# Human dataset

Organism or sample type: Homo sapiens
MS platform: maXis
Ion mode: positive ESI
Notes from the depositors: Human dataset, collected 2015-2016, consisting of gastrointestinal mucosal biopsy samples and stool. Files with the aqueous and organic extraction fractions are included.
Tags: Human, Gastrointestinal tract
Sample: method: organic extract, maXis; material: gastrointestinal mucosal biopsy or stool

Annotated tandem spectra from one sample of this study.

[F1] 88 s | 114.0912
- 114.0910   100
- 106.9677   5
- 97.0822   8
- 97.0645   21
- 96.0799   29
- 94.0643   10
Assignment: Composition C6H12NO+; not identified further.
Fragment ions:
96.0799 C6H10N+
97.0645 C6H9O+
114.0910 precursor

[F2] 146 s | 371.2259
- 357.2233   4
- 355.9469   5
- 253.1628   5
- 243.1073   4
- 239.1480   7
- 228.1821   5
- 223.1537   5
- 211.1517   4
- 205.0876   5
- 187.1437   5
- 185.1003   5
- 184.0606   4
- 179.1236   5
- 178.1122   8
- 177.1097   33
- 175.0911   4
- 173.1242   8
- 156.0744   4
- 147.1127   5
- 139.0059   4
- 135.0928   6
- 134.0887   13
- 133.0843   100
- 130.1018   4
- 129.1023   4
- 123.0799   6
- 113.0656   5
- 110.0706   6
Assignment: Composition C16H35O9+; not identified further.
Fragment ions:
123.0799 C8H11O+
133.0843 C6H13O3+
223.1537 C10H23O5+
239.1480 C10H23O6+
253.1628 C11H25O6+

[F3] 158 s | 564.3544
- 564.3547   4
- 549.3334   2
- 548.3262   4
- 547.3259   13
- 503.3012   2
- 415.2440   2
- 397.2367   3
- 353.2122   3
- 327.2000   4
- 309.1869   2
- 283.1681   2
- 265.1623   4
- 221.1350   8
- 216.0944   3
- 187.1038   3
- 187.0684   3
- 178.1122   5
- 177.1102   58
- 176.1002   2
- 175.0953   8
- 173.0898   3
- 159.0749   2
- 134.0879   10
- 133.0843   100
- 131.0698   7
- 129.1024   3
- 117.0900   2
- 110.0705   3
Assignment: dodecaethylene glycol, OCCOCCOCCOCCOCCOCCOCCOCCOCCOCCOCCOCCO or a close isomer (C24H50O13, [M+NH4]+). Class: Organooxygen compounds.
Fragment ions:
131.0698 C6H11O3+
133.0843 C6H13O3+
175.0953 C8H15O4+
177.1102 C8H17O4+
265.1623 C12H25O6+
548.3262 C23H50NO13+
564.3547 precursor
Structure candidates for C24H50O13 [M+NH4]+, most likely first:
dodecaethylene glycol, OCCOCCOCCOCCOCCOCCOCCOCCOCCOCCOCCOCCO, p=0.44
none of these, p=0.56
